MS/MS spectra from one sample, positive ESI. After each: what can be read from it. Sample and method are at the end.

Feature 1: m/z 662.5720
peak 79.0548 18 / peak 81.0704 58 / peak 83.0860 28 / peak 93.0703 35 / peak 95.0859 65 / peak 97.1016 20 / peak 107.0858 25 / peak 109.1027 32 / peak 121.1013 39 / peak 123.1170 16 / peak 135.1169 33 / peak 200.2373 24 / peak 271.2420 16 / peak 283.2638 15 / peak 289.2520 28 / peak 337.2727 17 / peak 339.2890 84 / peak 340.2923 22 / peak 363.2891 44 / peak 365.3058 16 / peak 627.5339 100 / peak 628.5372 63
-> The ion is C41H76NO5+. Likely class: Glycerolipids. Estimated probability 0.99. RT = 6.7 min.
Peaks:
627.5339: C41H71O4+
365.3058: C23H41O3+
363.2891: C23H39O3+
339.2890: C21H39O3+
337.2727: C21H37O3+
289.2520: C20H33O+
283.2638: C18H35O2+
271.2420: C20H31+
200.2373: C13H30N+
135.1169: C10H15+
123.1170: C9H15+
107.0858: C8H11+
97.1016: C7H13+
95.0859: C7H11+
93.0703: C7H9+
83.0860: C6H11+
81.0704: C6H9+
79.0548: C6H7+

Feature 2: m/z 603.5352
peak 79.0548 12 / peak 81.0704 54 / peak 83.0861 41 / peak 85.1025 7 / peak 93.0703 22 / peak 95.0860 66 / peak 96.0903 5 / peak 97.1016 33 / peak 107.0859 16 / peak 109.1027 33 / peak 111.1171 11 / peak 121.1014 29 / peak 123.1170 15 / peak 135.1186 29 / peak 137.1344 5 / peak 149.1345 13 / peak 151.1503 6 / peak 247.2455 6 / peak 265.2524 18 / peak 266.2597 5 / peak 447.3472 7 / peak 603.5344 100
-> The ion is C39H71O4+. Likely class: Glycerolipids. Estimated probability 0.96. RT = 6.2 min.
Peaks:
603.5344: precursor
447.3472: C28H47O4+
265.2524: C18H33O+
123.1170: C9H15+
111.1171: C8H15+
107.0859: C8H11+
97.1016: C7H13+
95.0860: C7H11+
93.0703: C7H9+
83.0861: C6H11+
81.0704: C6H9+
79.0548: C6H7+

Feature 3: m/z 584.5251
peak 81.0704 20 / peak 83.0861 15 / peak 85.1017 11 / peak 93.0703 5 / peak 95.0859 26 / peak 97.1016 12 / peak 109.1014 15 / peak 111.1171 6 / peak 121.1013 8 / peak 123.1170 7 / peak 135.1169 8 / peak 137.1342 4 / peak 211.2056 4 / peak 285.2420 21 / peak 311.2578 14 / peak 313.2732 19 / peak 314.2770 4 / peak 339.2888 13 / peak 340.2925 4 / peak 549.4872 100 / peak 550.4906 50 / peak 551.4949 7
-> Ion C35H70NO5+, likely [M+NH4]+ of C35H66O5; structure open. Likely class: Glycerolipids. Estimated probability 0.93. RT = 6.2 min.
Peaks:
549.4872: C35H65O4+
339.2888: C21H39O3+
313.2732: C19H37O3+
311.2578: C19H35O3+
285.2420: C17H33O3+
211.2056: C14H27O+
135.1169: C10H15+
123.1170: C9H15+
111.1171: C8H15+
109.1014: C8H13+
97.1016: C7H13+
95.0859: C7H11+
93.0703: C7H9+
85.1017: C6H13+
83.0861: C6H11+
81.0704: C6H9+

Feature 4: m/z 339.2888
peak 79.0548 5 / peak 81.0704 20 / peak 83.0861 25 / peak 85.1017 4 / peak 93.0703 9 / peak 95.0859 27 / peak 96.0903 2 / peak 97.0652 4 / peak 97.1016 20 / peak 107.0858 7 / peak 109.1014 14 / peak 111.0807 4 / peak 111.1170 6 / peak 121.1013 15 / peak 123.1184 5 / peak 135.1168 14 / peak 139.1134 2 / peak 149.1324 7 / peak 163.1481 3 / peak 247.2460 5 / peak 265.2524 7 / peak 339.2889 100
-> The ion is C21H39O3+. Likely class: Glycerolipids. Estimated probability 1.00. RT = 6.6 min.
Peaks:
339.2889: precursor
265.2524: C18H33O+
163.1481: C12H19+
149.1324: C11H17+
135.1168: C10H15+
111.1170: C8H15+
111.0807: C7H11O+
109.1014: C8H13+
107.0858: C8H11+
97.1016: C7H13+
97.0652: C6H9O+
95.0859: C7H11+
93.0703: C7H9+
85.1017: C6H13+
83.0861: C6H11+
81.0704: C6H9+
79.0548: C6H7+

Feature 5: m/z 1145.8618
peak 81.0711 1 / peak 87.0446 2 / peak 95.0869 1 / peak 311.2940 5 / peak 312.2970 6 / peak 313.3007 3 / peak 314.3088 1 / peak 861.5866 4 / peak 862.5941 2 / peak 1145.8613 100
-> No confident match or formula. RT = 6.7 min

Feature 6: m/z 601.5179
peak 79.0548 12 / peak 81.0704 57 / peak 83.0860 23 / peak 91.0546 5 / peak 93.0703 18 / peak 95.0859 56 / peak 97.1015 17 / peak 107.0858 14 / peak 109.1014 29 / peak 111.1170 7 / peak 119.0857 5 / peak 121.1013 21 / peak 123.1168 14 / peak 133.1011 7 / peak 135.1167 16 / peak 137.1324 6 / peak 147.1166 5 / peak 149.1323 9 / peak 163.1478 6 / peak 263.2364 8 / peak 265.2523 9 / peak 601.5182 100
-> The ion is C39H69O4+. Likely class: Glycerolipids. Estimated probability 1.00. RT = 6.5 min.
Peaks:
601.5182: precursor
265.2523: C18H33O+
263.2364: C18H31O+
163.1478: C12H19+
149.1323: C11H17+
147.1166: C11H15+
137.1324: C10H17+
135.1167: C10H15+
123.1168: C9H15+
119.0857: C9H11+
111.1170: C8H15+
109.1014: C8H13+
107.0858: C8H11+
97.1015: C7H13+
95.0859: C7H11+
93.0703: C7H9+
91.0546: C7H7+
83.0860: C6H11+
81.0704: C6H9+
79.0548: C6H7+

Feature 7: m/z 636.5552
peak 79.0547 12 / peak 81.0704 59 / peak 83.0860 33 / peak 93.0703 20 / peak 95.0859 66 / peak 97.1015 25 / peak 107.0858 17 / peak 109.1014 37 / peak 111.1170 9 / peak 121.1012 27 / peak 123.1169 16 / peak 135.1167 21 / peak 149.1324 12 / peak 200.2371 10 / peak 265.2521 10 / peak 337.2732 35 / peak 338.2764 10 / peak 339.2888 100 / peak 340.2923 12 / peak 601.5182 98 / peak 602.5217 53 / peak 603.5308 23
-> Level 3: DG 18:1_18:2 | C39H70O5 | [M+NH4]+. Double-bond positions are not determined. RT = 6.4 min.
Peaks:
601.5182: C39H69O4+
339.2888: C21H39O3+
337.2732: C21H37O3+
265.2521: C18H33O+
200.2371: C13H30N+
149.1324: C11H17+
135.1167: C10H15+
123.1169: C9H15+
111.1170: C8H15+
109.1014: C8H13+
107.0858: C8H11+
97.1015: C7H13+
95.0859: C7H11+
93.0703: C7H9+
83.0860: C6H11+
81.0704: C6H9+
79.0547: C6H7+

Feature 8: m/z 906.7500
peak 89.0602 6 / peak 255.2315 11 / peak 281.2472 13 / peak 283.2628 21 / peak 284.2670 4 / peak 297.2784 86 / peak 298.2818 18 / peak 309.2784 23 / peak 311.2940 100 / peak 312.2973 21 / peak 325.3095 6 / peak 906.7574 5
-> Unassigned. RT = 6.3 min

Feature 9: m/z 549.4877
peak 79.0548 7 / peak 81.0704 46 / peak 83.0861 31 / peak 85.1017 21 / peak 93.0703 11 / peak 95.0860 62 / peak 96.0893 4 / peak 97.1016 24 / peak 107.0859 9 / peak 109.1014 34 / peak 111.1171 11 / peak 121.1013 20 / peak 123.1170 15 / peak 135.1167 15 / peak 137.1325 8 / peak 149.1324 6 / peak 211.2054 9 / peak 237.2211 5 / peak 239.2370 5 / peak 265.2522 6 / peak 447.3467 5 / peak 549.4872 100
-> The ion is C35H65O4+. Likely class: Glycerolipids. Estimated probability 1.00. RT = 6.2 min.
Peaks:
549.4872: precursor
265.2522: C18H33O+
239.2370: C16H31O+
237.2211: C16H29O+
211.2054: C14H27O+
149.1324: C11H17+
137.1325: C10H17+
135.1167: C10H15+
123.1170: C9H15+
111.1171: C8H15+
109.1014: C8H13+
107.0859: C8H11+
97.1016: C7H13+
95.0860: C7H11+
93.0703: C7H9+
85.1017: C6H13+
83.0861: C6H11+
81.0704: C6H9+
79.0548: C6H7+

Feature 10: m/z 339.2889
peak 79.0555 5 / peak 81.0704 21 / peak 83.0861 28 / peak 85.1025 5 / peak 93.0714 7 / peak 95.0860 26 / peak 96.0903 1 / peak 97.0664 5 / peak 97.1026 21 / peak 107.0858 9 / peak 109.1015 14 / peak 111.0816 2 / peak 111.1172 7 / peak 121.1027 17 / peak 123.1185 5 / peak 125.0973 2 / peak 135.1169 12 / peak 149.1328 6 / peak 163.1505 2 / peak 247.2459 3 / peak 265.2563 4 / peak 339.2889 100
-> The ion is C21H39O3+. Likely class: Glycerolipids. May be an in-source fragment. Estimated probability 1.00. RT = 6.4 min.
Peaks:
339.2889: precursor
149.1328: C11H17+
135.1169: C10H15+
125.0973: C8H13O+
111.1172: C8H15+
111.0816: C7H11O+
109.1015: C8H13+
107.0858: C8H11+
95.0860: C7H11+
83.0861: C6H11+
81.0704: C6H9+

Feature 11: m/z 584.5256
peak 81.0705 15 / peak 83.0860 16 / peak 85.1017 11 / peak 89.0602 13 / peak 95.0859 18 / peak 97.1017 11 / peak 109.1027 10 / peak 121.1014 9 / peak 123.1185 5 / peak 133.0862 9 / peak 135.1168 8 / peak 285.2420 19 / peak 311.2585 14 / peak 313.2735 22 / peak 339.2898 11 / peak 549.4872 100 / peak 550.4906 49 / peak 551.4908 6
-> Level 3: DG 32:1 | C35H66O5 | [M+NH4]+. RT = 6.3 min.
Peaks:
549.4872: C35H65O4+
339.2898: C21H39O3+
313.2735: C19H37O3+
311.2585: C19H35O3+
285.2420: C17H33O3+
135.1168: C10H15+
97.1017: C7H13+
95.0859: C7H11+
85.1017: C6H13+
83.0860: C6H11+
81.0705: C6H9+

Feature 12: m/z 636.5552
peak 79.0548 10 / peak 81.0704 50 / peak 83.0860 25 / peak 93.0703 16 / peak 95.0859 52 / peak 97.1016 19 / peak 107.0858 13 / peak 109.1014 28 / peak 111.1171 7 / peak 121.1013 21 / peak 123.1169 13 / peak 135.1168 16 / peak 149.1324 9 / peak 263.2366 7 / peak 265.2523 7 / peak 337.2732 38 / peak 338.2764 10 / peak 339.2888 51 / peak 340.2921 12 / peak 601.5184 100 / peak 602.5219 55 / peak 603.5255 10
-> diacylglycerol; DG 18:1_18:2; C39H70O5; [M+NH4]+. RT = 6.5 min.
Peaks:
601.5184: C39H69O4+
339.2888: C21H39O3+
337.2732: C21H37O3+
265.2523: C18H33O+
263.2366: C18H31O+
149.1324: C11H17+
135.1168: C10H15+
123.1169: C9H15+
111.1171: C8H15+
109.1014: C8H13+
107.0858: C8H11+
97.1016: C7H13+
95.0859: C7H11+
93.0703: C7H9+
83.0860: C6H11+
81.0704: C6H9+
79.0548: C6H7+

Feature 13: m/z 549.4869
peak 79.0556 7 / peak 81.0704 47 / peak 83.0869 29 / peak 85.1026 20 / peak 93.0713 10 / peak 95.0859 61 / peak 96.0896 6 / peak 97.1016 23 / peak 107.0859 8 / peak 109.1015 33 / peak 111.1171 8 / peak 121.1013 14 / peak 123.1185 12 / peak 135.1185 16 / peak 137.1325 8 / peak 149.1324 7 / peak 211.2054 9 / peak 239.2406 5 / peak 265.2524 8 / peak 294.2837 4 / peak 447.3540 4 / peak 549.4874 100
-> Ion C35H65O4+, likely [M+H-H2O]+ of C35H66O5; structure open. Likely class: Glycerolipids. Estimated probability 0.91. RT = 6.5 min.
Peaks:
549.4874: precursor
265.2524: C18H33O+
211.2054: C14H27O+
149.1324: C11H17+
137.1325: C10H17+
111.1171: C8H15+
109.1015: C8H13+
107.0859: C8H11+
97.1016: C7H13+
95.0859: C7H11+
81.0704: C6H9+

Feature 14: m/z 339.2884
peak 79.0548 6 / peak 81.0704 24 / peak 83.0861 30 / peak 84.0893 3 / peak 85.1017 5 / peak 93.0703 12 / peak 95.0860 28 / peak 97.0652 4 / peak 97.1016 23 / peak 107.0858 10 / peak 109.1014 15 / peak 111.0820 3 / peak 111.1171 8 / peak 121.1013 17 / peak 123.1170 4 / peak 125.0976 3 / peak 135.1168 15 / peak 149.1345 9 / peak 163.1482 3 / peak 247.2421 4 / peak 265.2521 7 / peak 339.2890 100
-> The ion is C21H39O3+. Likely class: Glycerolipids. May be an in-source fragment. Estimated probability 1.00. RT = 6.3 min.
Peaks:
339.2890: precursor
265.2521: C18H33O+
247.2421: C18H31+
163.1482: C12H19+
135.1168: C10H15+
123.1170: C9H15+
111.1171: C8H15+
109.1014: C8H13+
107.0858: C8H11+
97.1016: C7H13+
97.0652: C6H9O+
95.0860: C7H11+
93.0703: C7H9+
85.1017: C6H13+
83.0861: C6H11+
81.0704: C6H9+
79.0548: C6H7+

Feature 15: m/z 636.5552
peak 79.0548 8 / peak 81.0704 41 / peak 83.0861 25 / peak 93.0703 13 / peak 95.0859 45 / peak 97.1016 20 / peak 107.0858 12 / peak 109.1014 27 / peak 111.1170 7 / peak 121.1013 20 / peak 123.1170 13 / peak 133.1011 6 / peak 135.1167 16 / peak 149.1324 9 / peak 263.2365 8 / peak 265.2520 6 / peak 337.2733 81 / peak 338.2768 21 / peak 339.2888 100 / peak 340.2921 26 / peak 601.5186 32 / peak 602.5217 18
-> Fragments are those of a diacylglycerol. Mass fits DG 18:1_18:2, C39H70O5, as [M+NH4]+. RT = 6.7 min.
Peaks:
601.5186: C39H69O4+
339.2888: C21H39O3+
337.2733: C21H37O3+
265.2520: C18H33O+
263.2365: C18H31O+
149.1324: C11H17+
135.1167: C10H15+
123.1170: C9H15+
111.1170: C8H15+
109.1014: C8H13+
107.0858: C8H11+
97.1016: C7H13+
95.0859: C7H11+
93.0703: C7H9+
83.0861: C6H11+
81.0704: C6H9+
79.0548: C6H7+

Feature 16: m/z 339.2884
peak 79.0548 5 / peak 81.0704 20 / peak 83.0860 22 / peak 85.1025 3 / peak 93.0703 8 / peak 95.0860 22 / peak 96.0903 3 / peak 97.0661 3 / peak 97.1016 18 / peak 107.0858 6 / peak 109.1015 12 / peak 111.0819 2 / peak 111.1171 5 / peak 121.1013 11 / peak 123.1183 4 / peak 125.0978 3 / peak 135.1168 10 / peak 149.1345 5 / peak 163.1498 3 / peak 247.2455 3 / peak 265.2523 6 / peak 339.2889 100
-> The ion is C21H39O3+. Likely class: Glycerolipids. May be an in-source fragment. Estimated probability 1.00. RT = 6.5 min.
Peaks:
339.2889: precursor
265.2523: C18H33O+
135.1168: C10H15+
111.1171: C8H15+
109.1015: C8H13+
107.0858: C8H11+
97.1016: C7H13+
95.0860: C7H11+
93.0703: C7H9+
83.0860: C6H11+
81.0704: C6H9+
79.0548: C6H7+

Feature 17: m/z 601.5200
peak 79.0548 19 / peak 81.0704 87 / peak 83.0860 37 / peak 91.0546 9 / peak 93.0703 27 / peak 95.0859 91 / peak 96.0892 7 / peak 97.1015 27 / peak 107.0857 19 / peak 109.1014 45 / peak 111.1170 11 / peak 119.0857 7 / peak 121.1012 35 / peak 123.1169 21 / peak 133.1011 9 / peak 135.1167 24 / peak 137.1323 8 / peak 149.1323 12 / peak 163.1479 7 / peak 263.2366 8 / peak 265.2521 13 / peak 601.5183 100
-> Ion C39H69O4+, likely [M+H-H2O]+ of C39H70O5; structure open. Likely class: Glycerolipids. Estimated probability 0.95. RT = 6.4 min.
Peaks:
601.5183: precursor
265.2521: C18H33O+
263.2366: C18H31O+
163.1479: C12H19+
149.1323: C11H17+
137.1323: C10H17+
135.1167: C10H15+
123.1169: C9H15+
119.0857: C9H11+
111.1170: C8H15+
109.1014: C8H13+
107.0857: C8H11+
97.1015: C7H13+
95.0859: C7H11+
93.0703: C7H9+
91.0546: C7H7+
83.0860: C6H11+
81.0704: C6H9+
79.0548: C6H7+

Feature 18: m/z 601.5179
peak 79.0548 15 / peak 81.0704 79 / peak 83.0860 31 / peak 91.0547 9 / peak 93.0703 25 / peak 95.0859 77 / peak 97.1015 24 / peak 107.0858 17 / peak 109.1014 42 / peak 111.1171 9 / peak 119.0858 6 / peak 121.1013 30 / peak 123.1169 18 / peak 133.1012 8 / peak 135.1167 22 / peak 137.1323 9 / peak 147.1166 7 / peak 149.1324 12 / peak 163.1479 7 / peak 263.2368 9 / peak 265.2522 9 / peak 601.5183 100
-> The ion is C39H69O4+. Likely class: Glycerolipids. Estimated probability 1.00. RT = 6.6 min.
Peaks:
601.5183: precursor
265.2522: C18H33O+
263.2368: C18H31O+
163.1479: C12H19+
149.1324: C11H17+
147.1166: C11H15+
137.1323: C10H17+
135.1167: C10H15+
123.1169: C9H15+
119.0858: C9H11+
111.1171: C8H15+
109.1014: C8H13+
107.0858: C8H11+
97.1015: C7H13+
95.0859: C7H11+
93.0703: C7H9+
91.0547: C7H7+
83.0860: C6H11+
81.0704: C6H9+
79.0548: C6H7+

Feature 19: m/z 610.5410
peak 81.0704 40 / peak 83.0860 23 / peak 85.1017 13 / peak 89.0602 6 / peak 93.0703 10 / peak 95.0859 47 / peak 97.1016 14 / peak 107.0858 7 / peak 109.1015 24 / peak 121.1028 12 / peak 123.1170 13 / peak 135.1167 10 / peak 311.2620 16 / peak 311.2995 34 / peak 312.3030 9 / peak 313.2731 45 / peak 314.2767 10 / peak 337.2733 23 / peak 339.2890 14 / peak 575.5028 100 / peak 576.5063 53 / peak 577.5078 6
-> diacylglycerol; DG 16:0_18:2; C37H68O5; [M+NH4]+. RT = 6.5 min.
Peaks:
575.5028: C37H67O4+
339.2890: C21H39O3+
337.2733: C21H37O3+
313.2731: C19H37O3+
311.2620: C22H33N+•
135.1167: C10H15+
123.1170: C9H15+
109.1015: C8H13+
107.0858: C8H11+
97.1016: C7H13+
95.0859: C7H11+
93.0703: C7H9+
85.1017: C6H13+
83.0860: C6H11+
81.0704: C6H9+

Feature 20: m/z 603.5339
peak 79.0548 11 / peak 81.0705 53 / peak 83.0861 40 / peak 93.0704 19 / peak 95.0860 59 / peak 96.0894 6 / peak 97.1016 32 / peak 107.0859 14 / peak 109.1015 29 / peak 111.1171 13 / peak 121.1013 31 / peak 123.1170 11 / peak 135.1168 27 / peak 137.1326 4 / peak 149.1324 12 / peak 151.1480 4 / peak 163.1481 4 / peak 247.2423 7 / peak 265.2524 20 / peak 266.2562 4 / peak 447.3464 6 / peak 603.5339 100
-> The ion is C39H71O4+. Likely class: Glycerolipids. Estimated probability 1.00. RT = 6.4 min.
Peaks:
603.5339: precursor
447.3464: C28H47O4+
265.2524: C18H33O+
247.2423: C18H31+
163.1481: C12H19+
151.1480: C11H19+
149.1324: C11H17+
137.1326: C10H17+
135.1168: C10H15+
123.1170: C9H15+
111.1171: C8H15+
109.1015: C8H13+
107.0859: C8H11+
97.1016: C7H13+
95.0860: C7H11+
93.0704: C7H9+
83.0861: C6H11+
81.0705: C6H9+
79.0548: C6H7+

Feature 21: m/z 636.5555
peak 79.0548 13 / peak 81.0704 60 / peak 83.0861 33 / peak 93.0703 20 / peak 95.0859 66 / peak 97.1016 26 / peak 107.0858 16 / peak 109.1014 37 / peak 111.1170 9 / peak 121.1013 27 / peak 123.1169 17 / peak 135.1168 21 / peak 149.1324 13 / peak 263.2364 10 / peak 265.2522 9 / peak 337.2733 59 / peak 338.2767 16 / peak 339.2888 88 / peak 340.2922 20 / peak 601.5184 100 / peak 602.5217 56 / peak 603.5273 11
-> Lipid: DG 18:1_18:2 (C39H70O5, [M+NH4]+). Chain lengths come from the fragments; sn-positions and double-bond positions are open. RT = 6.6 min.
Peaks:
601.5184: C39H69O4+
339.2888: C21H39O3+
337.2733: C21H37O3+
265.2522: C18H33O+
263.2364: C18H31O+
149.1324: C11H17+
135.1168: C10H15+
123.1169: C9H15+
111.1170: C8H15+
109.1014: C8H13+
107.0858: C8H11+
97.1016: C7H13+
95.0859: C7H11+
93.0703: C7H9+
83.0861: C6H11+
81.0704: C6H9+
79.0548: C6H7+

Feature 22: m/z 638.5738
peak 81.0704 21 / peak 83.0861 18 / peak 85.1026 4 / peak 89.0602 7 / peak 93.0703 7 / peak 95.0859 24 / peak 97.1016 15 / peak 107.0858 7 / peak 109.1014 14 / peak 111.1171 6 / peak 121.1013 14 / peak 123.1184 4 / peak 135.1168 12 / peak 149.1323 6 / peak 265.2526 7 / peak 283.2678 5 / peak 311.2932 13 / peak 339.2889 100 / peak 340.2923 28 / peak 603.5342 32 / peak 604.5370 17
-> Fragments are those of a diacylglycerol. Mass fits DG 18:1_18:1, C39H72O5, as [M+NH4]+. RT = 6.2 min.
Peaks:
603.5342: C39H71O4+
339.2889: C21H39O3+
265.2526: C18H33O+
149.1323: C11H17+
135.1168: C10H15+
111.1171: C8H15+
109.1014: C8H13+
107.0858: C8H11+
97.1016: C7H13+
95.0859: C7H11+
93.0703: C7H9+
83.0861: C6H11+
81.0704: C6H9+

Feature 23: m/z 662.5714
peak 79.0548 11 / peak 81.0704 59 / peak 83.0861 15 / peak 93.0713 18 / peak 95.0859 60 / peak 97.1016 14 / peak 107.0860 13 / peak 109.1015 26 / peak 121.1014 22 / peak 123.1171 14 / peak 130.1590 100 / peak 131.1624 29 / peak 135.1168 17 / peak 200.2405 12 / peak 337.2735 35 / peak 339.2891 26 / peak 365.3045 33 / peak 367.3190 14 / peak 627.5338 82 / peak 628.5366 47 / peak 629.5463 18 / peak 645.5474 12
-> The ion is C41H76NO5+. Likely class: Glycerolipids. Estimated probability 1.00. RT = 6.5 min.
Peaks:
645.5474: C41H73O5+
627.5338: C41H71O4+
365.3045: C23H41O3+
339.2891: C21H39O3+
337.2735: C21H37O3+
135.1168: C10H15+
123.1171: C9H15+
109.1015: C8H13+
107.0860: C8H11+
97.1016: C7H13+
95.0859: C7H11+
83.0861: C6H11+
81.0704: C6H9+
79.0548: C6H7+

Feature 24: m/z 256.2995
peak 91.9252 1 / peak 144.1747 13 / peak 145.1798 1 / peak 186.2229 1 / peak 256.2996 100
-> The ion is C17H38N+. Likely class: Organonitrogen compounds. Estimated probability 1.00. RT = 6.6 min.
Peaks:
256.2996: precursor
186.2229: C12H28N+
144.1747: C9H22N+

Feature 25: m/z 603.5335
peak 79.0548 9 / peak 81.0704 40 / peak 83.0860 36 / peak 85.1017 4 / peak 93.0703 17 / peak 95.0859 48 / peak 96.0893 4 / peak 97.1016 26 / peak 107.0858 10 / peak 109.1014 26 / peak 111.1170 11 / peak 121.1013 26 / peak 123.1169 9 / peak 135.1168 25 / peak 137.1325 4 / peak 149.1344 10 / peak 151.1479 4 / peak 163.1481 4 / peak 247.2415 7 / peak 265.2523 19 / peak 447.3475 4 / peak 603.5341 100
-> Ion C39H71O4+, likely [M+H-H2O]+ of C39H72O5; structure open. Likely class: Glycerolipids. Estimated probability 0.96. RT = 6.0 min.
Peaks:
603.5341: precursor
447.3475: C28H47O4+
265.2523: C18H33O+
247.2415: C18H31+
163.1481: C12H19+
151.1479: C11H19+
137.1325: C10H17+
135.1168: C10H15+
123.1169: C9H15+
111.1170: C8H15+
109.1014: C8H13+
107.0858: C8H11+
97.1016: C7H13+
95.0859: C7H11+
93.0703: C7H9+
85.1017: C6H13+
83.0860: C6H11+
81.0704: C6H9+
79.0548: C6H7+

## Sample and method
Organism: Homo sapiens
Mass spectrometer: Q Exactive
Preparation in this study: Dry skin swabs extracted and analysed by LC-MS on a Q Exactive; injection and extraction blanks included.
Material: skin swab, left hip (dry swab)
Time: 14 days since placement
Clinical group: post rupture
Project: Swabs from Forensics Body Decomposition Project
Keywords: Corpse, Swab, Decomposition
Repository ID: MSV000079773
